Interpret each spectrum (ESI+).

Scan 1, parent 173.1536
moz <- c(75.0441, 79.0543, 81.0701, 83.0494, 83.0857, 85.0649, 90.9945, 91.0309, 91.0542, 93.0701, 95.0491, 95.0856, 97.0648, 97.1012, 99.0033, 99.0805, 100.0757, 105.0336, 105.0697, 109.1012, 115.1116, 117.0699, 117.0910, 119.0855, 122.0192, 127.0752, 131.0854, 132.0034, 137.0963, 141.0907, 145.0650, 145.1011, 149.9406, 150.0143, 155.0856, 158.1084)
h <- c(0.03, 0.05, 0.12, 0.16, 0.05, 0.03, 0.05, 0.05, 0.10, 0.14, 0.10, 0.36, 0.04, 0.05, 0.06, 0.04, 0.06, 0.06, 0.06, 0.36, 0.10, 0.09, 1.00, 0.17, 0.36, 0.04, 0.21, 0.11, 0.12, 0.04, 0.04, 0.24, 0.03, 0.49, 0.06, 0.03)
annotation <- c(NA, "C6H7+ loss of C4H14O2", "C6H9+ loss of C4H12O2", "C5H7O+ loss of C5H14O", "C6H11+ loss of C4H10O2", NA, NA, NA, NA, "C7H9+ loss of C3H12O2", NA, "C7H11+ loss of C3H10O2", NA, "C7H13+ loss of C3H8O2", NA, NA, NA, NA, NA, "C8H13+ loss of C2H8O2", "C7H15O+ loss of C3H6O", NA, "C6H13O2+ loss of C4H8", NA, NA, NA, NA, NA, NA, NA, NA, NA, NA, NA, NA, NA)
Annotation: C10H21O2+; most likely C10H20O2 as [M+H]+. No structure assigned. Confidence 0.95. Observed at 8.1 min.

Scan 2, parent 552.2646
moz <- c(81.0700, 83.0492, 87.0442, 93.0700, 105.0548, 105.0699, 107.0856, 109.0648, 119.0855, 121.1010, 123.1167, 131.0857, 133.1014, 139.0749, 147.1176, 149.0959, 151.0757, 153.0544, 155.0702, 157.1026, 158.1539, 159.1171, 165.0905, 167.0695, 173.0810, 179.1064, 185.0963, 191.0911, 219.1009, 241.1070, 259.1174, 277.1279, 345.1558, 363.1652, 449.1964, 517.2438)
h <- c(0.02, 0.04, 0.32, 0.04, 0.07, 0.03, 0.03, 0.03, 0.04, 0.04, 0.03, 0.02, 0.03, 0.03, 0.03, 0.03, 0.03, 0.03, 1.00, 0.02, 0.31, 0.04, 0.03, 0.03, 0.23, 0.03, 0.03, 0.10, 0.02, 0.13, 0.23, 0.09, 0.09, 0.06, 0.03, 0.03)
annotation <- c(NA, "C5H7O+", "C4H7O2+", NA, "C4H9O3+", NA, NA, NA, NA, NA, NA, NA, NA, NA, NA, NA, NA, NA, "C8H11O3+", NA, "C9H20NO+", NA, NA, NA, "C8H13O4+", NA, NA, "C8H15O5+", NA, "C12H17O5+", "C12H19O6+", "C12H21O7+", NA, "C16H27O9+", NA, NA)
Annotation: The ion is C24H42NO13+. Confidence 1.00. Observed at 8.1 min.

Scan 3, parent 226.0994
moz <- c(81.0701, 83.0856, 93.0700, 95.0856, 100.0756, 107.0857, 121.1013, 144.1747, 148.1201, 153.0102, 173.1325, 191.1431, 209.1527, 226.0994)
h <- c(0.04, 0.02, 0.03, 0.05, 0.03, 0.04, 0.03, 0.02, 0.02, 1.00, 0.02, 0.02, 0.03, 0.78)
annotation <- c("C6H9+", NA, NA, "C7H11+", NA, NA, NA, NA, NA, "C8H6ClO+ loss of C4H11N", NA, NA, NA, "C12H17ClNO+ precursor")
Annotation: The ion is C12H17ClNO+. Class: Benzene and substituted derivatives. Confidence 1.00. Observed at 8.2 min.

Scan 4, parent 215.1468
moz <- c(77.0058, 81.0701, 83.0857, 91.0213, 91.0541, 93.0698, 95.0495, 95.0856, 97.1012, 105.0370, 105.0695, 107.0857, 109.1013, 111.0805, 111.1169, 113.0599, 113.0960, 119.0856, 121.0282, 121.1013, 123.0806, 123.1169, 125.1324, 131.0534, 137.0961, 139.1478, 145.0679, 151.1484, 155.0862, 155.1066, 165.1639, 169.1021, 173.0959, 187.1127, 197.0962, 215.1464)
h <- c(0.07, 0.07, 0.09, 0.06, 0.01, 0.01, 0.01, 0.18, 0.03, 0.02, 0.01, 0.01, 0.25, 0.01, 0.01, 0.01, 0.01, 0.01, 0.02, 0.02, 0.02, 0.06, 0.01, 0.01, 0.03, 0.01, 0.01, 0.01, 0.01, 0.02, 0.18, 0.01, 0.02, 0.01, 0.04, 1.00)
annotation <- c("C2H5OS+", "C6H9+", "C6H11+", "C3H7OS+", NA, "C7H9+", "C6H7O+", "C7H11+", "C7H13+", "C4H9OS+", NA, "C8H11+", "C8H13+", NA, NA, NA, "C7H13O+", NA, NA, "C9H13+ loss of C3H10OS", "C8H11O+ loss of C4H12S", "C9H15+ loss of C3H8OS", "C9H17+ loss of C3H6OS", NA, "C9H13O+ loss of C3H10S", NA, "C7H13OS+ loss of C5H10", NA, NA, NA, "C12H21+ loss of H2OS", NA, NA, NA, NA, "C12H23OS+ precursor")
Annotation: C12H23OS+; most likely C12H22OS as [M+H]+. No structure assigned. Confidence 0.90. Observed at 8.2 min.

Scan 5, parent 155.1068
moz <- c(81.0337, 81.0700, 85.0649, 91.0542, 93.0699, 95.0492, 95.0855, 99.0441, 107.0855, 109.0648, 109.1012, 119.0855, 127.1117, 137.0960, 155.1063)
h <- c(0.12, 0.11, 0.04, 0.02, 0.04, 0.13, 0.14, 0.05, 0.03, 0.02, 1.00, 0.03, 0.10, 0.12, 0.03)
annotation <- c("C5H5O+ loss of C4H10O", "C6H9+ loss of C3H6O2", "C5H9O+ loss of C4H6O", NA, "C7H9+ loss of C2H6O2", "C6H7O+ loss of C3H8O", "C7H11+ loss of C2H4O2", "C5H7O2+ loss of C4H8", NA, NA, "C8H13+ loss of CH2O2", NA, "C8H15O+ loss of CO", "C9H13O+ loss of H2O", "C9H15O2+ precursor")
Annotation: C9H15O2+; most likely C9H14O2 as [M+H]+. No structure assigned. Confidence 0.96. Observed at 8.2 min.
Candidates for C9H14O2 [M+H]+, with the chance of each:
2-nonen-4-olide, CCCCCC1C=CC(=O)O1 43%
2-butan-2-yl-2,3-dihydropyran-6-one, CCC(C)C1CC=CC(=O)O1 5%
2-butyl-3-methyl-2H-furan-5-one, CCCCC1OC(=O)C=C1C 3%
not listed 49%

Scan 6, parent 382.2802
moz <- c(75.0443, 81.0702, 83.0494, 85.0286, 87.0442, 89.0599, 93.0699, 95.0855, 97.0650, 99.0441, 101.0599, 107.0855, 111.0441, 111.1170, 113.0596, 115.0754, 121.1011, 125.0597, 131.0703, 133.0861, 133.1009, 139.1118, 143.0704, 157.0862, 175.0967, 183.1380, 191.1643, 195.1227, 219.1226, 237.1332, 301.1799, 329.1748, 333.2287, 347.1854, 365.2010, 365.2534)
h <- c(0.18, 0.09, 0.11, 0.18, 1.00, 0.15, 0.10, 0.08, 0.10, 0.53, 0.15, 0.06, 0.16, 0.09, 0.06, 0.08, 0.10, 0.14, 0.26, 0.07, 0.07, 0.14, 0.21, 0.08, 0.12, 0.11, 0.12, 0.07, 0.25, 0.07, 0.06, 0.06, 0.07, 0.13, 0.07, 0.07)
annotation <- c("C3H7O2+", "C6H9+", "C5H7O+", "C4H5O2+", "C4H7O2+", "C4H9O2+", "C7H9+", "C7H11+", "C6H9O+", "C5H7O2+", "C5H9O2+", "C8H11+", "C6H7O2+", "C8H15+", "C6H9O2+", "C6H11O2+", "C9H13+", "C7H9O2+", "C6H11O3+", "C6H13O3+", "C10H13+", "C9H15O+", "C7H11O3+", "C8H13O3+", "C8H15O4+", "C11H19O2+", "C10H23O3+", "C8H19O5+", NA, "C10H21O6+", NA, NA, NA, NA, NA, "C18H37O7+ loss of NH3")
Annotation: C18H40NO7+; most likely C18H36O7 as [M+NH4]+. No structure assigned. Confidence 0.90. Observed at 8.2 min.

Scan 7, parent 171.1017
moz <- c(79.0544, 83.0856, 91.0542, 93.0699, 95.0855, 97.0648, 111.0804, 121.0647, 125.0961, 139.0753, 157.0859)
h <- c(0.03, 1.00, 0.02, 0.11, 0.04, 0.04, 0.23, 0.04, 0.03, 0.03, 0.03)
annotation <- c(NA, "C6H11+ loss of C3H4O3", NA, "C7H9+ loss of C2H6O3", "C7H11+ loss of C2H4O3", "C6H9O+ loss of C3H6O2", "C7H11O+ loss of C2H4O2", "C8H9O+ loss of CH6O2", NA, NA, NA)
Annotation: The ion is C9H15O3+. Possibly formed in the source. Confidence 1.00. Observed at 8.2 min.

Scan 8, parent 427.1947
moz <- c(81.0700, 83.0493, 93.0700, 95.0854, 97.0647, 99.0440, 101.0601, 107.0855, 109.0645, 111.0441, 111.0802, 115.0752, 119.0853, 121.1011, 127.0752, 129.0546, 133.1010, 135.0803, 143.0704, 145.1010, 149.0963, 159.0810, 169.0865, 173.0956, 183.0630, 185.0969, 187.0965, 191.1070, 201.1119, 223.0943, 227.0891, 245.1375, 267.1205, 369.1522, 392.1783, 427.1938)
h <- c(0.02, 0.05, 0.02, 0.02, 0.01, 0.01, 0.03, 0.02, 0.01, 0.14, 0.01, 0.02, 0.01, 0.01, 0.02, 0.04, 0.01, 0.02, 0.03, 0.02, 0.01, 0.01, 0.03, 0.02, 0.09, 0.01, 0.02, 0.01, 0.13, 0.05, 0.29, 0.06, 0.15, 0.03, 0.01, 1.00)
annotation <- c("C6H9+", "C5H7O+", "C7H9+", "C7H11+", "C6H9O+", "C5H7O2+", "C5H9O2+", "C8H11+", "C7H9O+", "C6H7O2+", "C7H11O+", "C6H11O2+", "C9H11+", "C9H13+", "C7H11O2+", "C6H9O3+", "C10H13+", "C9H11O+", "C7H11O3+", "C11H13+", "C10H13O+", "C11H11O+", "C9H13O3+", "C12H13O+", "C7H12NaO4+", "C13H13O+", "C9H15O4+", NA, "C10H17O4+", "C10H16NaO4+", "C9H16NaO5+", "C12H21O5+", "C12H20NaO5+", "C16H26NaO8+ loss of C3H6O", NA, "C19H32NaO9+ precursor")
Annotation: C19H32NaO9+; most likely C19H32O9 as [M+Na]+. No structure assigned. Confidence 0.94. Observed at 8.2 min.

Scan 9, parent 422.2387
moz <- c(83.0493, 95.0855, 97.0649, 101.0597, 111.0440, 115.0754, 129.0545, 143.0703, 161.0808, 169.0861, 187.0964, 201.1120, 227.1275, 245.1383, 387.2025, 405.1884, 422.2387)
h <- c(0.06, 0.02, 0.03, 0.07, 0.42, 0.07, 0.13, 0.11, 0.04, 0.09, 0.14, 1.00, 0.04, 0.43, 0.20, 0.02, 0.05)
annotation <- c("C5H7O+", NA, NA, "C5H9O2+", "C6H7O2+", "C6H11O2+", "C6H9O3+", "C7H11O3+", "C7H13O4+", "C9H13O3+", "C9H15O4+", "C10H17O4+", NA, "C12H21O5+", NA, NA, "C19H36NO9+ precursor")
Annotation: C19H36NO9+; most likely C19H32O9 as [M+NH4]+. No structure assigned. Confidence 0.98. Observed at 8.2 min.

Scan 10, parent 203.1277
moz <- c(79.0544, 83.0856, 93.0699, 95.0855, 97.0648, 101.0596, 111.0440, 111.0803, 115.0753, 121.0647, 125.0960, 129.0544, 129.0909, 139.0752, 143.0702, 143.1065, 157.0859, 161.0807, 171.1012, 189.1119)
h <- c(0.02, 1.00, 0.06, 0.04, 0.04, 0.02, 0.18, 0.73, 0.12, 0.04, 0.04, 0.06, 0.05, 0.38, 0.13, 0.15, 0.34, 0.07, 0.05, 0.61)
annotation <- c(NA, "C6H11+", "C7H9+", NA, "C6H9O+", NA, "C6H7O2+ loss of C4H12O2", "C7H11O+ loss of C3H8O3", "C6H11O2+ loss of C4H8O2", "C8H9O+ loss of C2H10O3", "C8H13O+ loss of C2H6O3", "C6H9O3+ loss of C4H10O", "C7H13O2+ loss of C3H6O2", "C8H11O2+ loss of C2H8O2", "C7H11O3+ loss of C3H8O", "C8H15O2+ loss of C2H4O2", "C8H13O3+ loss of C2H6O", "C7H13O4+ loss of C3H6", "C9H15O3+ loss of CH4O", "C9H17O4+ loss of CH2")
Annotation: C10H19O4+; most likely C10H18O4 as [M+H]+. No structure assigned. Confidence 0.98. Observed at 8.2 min.
Candidates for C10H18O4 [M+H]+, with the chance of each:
8-ethoxy-8-oxooctanoic acid, CCOC(=O)CCCCCCC(=O)O 18%
Dimethyl suberate, COC(=O)CCCCCCC(=O)OC 13%
Sebacic acid, O=C(O)CCCCCCCCC(=O)O 9%
COC(=O)CCCCCCCC(=O)O 8%
not listed 52%

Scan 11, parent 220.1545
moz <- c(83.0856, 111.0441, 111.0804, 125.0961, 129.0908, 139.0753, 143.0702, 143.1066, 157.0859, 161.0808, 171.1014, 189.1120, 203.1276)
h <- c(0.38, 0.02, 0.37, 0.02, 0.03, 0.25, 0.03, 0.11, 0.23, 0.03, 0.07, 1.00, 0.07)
annotation <- c("C6H11+", NA, "C7H11O+", NA, NA, "C8H11O2+ loss of C2H11NO2", NA, "C8H15O2+ loss of C2H7NO2", "C8H13O3+ loss of C2H9NO", NA, "C9H15O3+ loss of CH7NO", "C9H17O4+ loss of CH5N", "C10H19O4+ loss of NH3")
Annotation: C10H22NO4+; most likely C10H18O4 as [M+NH4]+. No structure assigned. Confidence 0.99. Observed at 8.3 min.
Candidates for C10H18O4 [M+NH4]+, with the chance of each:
Dimethyl suberate, COC(=O)CCCCCCC(=O)OC 43%
COC(=O)CCCCCCCC(=O)O 4%
Sebacic acid, O=C(O)CCCCCCCCC(=O)O 3%
not listed 50%

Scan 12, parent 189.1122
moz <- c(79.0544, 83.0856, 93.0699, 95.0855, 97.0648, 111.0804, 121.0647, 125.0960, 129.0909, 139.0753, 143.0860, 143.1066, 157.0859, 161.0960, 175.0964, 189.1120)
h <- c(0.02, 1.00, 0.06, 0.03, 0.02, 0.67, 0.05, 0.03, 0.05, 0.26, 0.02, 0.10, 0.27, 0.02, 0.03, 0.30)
annotation <- c(NA, "C6H11+", "C7H9+ loss of C2H8O4", NA, NA, "C7H11O+ loss of C2H6O3", "C8H9O+ loss of CH8O3", NA, "C7H13O2+ loss of C2H4O2", "C8H11O2+ loss of CH6O2", NA, "C8H15O2+ loss of CH2O2", "C8H13O3+ loss of CH4O", NA, NA, "C9H17O4+ precursor")
Annotation: The ion is C9H17O4+. Confidence 1.00. Possibly an in-source product of scan 10. Observed at 8.3 min.

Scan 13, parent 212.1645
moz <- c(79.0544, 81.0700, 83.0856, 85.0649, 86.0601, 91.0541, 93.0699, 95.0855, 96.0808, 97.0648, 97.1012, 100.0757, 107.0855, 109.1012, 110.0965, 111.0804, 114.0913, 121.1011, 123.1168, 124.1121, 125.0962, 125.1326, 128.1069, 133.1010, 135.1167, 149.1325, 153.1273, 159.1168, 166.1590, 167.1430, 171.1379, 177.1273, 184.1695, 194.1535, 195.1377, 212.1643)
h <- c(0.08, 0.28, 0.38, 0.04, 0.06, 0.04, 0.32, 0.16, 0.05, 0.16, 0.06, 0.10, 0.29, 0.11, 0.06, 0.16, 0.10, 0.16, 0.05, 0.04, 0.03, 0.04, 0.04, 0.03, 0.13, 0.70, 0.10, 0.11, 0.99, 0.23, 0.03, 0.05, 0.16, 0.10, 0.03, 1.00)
annotation <- c("C6H7+", "C6H9+", "C6H11+", NA, "C4H8NO+", NA, "C7H9+", "C7H11+", "C6H10N+", "C6H9O+", "C7H13+", "C5H10NO+", "C8H11+", "C8H13+", "C7H12N+", "C7H11O+", "C6H12NO+ loss of C6H10O", "C9H13+ loss of C3H9NO2", "C9H15+ loss of C3H7NO2", NA, NA, "C9H17+ loss of C3H5NO2", "C7H14NO+ loss of C5H8O", NA, "C10H15+ loss of C2H7NO2", "C11H17+ loss of CH5NO2", "C10H17O+ loss of C2H5NO", "C12H15+ loss of 2 H2O + NH3", "C11H20N+ loss of CH2O2", "C11H19O+ loss of CH3NO", NA, "C12H17O+ loss of H2O + NH3", "C11H22NO+ loss of CO", "C12H20NO+ loss of H2O", NA, "C12H22NO2+ precursor")
Annotation: The ion is C12H22NO2+. Confidence 1.00. Observed at 8.3 min.

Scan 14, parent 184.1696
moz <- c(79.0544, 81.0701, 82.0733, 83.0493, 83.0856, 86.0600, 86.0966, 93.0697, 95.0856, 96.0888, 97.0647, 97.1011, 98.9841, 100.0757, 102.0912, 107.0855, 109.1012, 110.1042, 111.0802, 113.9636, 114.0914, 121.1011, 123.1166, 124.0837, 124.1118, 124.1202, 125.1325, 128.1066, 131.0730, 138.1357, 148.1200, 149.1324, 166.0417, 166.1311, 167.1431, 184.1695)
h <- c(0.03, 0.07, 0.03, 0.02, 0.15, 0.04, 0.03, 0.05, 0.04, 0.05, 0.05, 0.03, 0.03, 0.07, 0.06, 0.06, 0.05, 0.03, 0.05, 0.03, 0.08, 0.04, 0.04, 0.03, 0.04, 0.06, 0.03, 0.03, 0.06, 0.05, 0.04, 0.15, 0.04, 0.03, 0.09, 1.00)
annotation <- c("C6H7+", "C6H9+", NA, "C5H7O+", "C6H11+", "C4H8NO+ loss of C7H14", "C5H12N+ loss of C6H10O", "C7H9+ loss of C4H13NO", "C7H11+ loss of C4H11NO", NA, "C6H9O+ loss of C5H13N", "C7H13+ loss of C4H9NO", NA, "C5H10NO+ loss of C6H12", "C5H12NO+ loss of C6H10", "C8H11+ loss of C3H11NO", "C8H13+ loss of C3H9NO", NA, "C7H11O+ loss of C4H11N", NA, "C6H12NO+ loss of C5H10", "C9H13+ loss of C2H9NO", "C9H15+ loss of C2H7NO", NA, "C8H14N+ loss of C3H8O", NA, "C9H17+ loss of C2H5NO", "C7H14NO+ loss of C4H8", NA, NA, NA, "C11H17+ loss of H2O + NH3", NA, NA, "C11H19O+ loss of NH3", "C11H22NO+ precursor")
Annotation: The ion is C11H22NO+. Confidence 1.00. May be an in-source fragment of scan 13. Observed at 8.3 min.

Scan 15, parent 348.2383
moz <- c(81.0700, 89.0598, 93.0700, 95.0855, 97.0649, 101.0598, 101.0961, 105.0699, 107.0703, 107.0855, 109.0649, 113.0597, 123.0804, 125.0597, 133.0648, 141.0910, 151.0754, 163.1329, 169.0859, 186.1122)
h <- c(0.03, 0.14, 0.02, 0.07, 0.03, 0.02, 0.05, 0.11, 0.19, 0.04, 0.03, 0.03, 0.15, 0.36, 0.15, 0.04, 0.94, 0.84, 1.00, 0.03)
annotation <- c(NA, "C4H9O2+", NA, "C7H11+", NA, NA, "C6H13O+", "C8H9+", "C4H11O3+", NA, NA, NA, "C8H11O+", "C7H9O2+", "C9H9O+", NA, "C9H11O2+", "C8H19O3+", "C9H13O3+", NA)
Annotation: The ion is C17H34NO6+. Confidence 0.99. Observed at 8.4 min.

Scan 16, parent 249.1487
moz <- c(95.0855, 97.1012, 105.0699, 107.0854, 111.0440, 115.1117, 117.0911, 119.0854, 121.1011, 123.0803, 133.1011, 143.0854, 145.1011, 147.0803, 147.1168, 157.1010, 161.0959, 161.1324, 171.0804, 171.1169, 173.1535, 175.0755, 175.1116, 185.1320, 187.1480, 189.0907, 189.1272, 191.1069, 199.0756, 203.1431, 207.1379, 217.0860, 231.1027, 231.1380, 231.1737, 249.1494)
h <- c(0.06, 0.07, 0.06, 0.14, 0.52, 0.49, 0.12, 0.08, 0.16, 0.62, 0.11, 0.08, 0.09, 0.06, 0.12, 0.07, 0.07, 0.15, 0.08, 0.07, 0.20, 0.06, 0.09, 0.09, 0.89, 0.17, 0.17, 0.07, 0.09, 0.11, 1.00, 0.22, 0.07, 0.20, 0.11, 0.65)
annotation <- c("C7H11+", "C7H13+", "C8H9+", "C8H11+", "C6H7O2+", "C7H15O+", "C6H13O2+", "C9H11+", "C9H13+", "C8H11O+", "C10H13+", "C11H11+", "C11H13+", "C10H11O+", "C11H15+", "C12H13+ loss of C3H8O3", "C11H13O+ loss of C4H8O2", "C12H17+ loss of C3H4O3", "C12H11O+ loss of C3H10O2", "C13H15+ loss of C2H6O3", NA, "C11H11O2+ loss of C4H10O", "C12H15O+ loss of C3H6O2", "C14H17+ loss of CH2O2 + H2O", "C14H19+ loss of CH2O3", "C12H13O2+ loss of C3H8O", "C13H17O+ loss of C2H4O2", "C12H15O2+ loss of C3H6O", NA, "C14H19O+ loss of CH2O2", "C13H19O2+ loss of C2H2O", NA, NA, "C15H19O2+ loss of H2O", NA, "C15H21O3+ precursor")
Annotation: The ion is C15H21O3+. Confidence 1.00. Observed at 8.4 min.

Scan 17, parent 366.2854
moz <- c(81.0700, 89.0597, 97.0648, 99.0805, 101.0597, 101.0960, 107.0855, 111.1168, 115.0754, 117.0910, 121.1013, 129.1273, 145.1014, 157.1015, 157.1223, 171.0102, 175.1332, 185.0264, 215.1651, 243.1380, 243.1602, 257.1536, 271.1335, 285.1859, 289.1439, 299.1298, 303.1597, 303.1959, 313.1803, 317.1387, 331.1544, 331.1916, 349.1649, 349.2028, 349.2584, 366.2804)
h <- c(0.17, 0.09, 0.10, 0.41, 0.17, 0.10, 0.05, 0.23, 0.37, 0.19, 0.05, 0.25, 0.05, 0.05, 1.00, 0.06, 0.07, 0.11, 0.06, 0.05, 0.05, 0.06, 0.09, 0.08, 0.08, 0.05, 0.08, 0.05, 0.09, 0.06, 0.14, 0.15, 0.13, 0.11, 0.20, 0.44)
annotation <- c("C6H9+", "C4H9O2+", "C6H9O+", "C6H11O+", "C5H9O2+", "C6H13O+", "C8H11+", "C8H15+", "C6H11O2+", "C6H13O2+", "C9H13+", "C8H17O+", "C11H13+", "C12H13+", "C9H17O2+", NA, "C9H19O3+", NA, NA, NA, NA, NA, NA, NA, NA, NA, NA, NA, NA, NA, NA, NA, NA, NA, "C18H37O6+ loss of NH3", NA)
Annotation: C18H40NO6+; most likely C18H36O6 as [M+NH4]+. No structure assigned. Confidence 0.94. Observed at 8.4 min.

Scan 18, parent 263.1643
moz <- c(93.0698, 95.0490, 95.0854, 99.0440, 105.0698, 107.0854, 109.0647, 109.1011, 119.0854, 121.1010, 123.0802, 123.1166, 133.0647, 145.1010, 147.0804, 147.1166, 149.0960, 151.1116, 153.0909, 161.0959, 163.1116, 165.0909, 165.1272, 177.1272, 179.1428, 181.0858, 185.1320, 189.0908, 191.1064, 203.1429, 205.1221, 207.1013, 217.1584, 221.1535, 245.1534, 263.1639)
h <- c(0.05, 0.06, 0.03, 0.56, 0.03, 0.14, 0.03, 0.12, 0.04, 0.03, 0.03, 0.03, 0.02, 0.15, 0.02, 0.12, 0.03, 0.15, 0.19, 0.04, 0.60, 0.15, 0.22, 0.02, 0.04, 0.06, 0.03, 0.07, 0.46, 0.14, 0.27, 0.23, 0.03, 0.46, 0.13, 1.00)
annotation <- c("C7H9+", "C6H7O+", "C7H11+", "C5H7O2+", "C8H9+", "C8H11+", "C7H9O+", "C8H13+", "C9H11+", "C9H13+", "C8H11O+", "C9H15+", "C9H9O+", "C11H13+", "C10H11O+", "C11H15+", "C10H13O+", "C10H15O+", "C9H13O2+", "C11H13O+", "C11H15O+", "C10H13O2+ loss of C6H10O", "C11H17O+ loss of C5H6O2", "C12H17O+ loss of C4H6O2", "C12H19O+ loss of C4H4O2", "C10H13O3+ loss of C6H10", "C14H17+ loss of C2H6O3", "C12H13O2+ loss of C4H10O", "C12H15O2+ loss of C4H8O", "C14H19O+ loss of C2H4O2", "C13H17O2+ loss of C3H6O", "C12H15O3+ loss of C4H8", "C15H21O+ loss of CH2O2", "C14H21O2+ loss of C2H2O", "C16H21O2+ loss of H2O", "C16H23O3+ precursor")
Annotation: The ion is C16H23O3+. Confidence 1.00. Observed at 8.4 min.

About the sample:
Source given for the study: environmental samples
Acquired on: Q Exactive
Preparation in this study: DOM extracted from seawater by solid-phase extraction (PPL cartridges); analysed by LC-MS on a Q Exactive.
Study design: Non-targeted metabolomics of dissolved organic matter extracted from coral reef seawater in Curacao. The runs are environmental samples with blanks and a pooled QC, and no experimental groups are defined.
Run details: extract: solid-phase extraction (PPL); setting: coral reef; method: Q Exactive LC-MS; material: coral reef seawater dissolved organic matter
Data set: DOM - Curacao Coral Reef
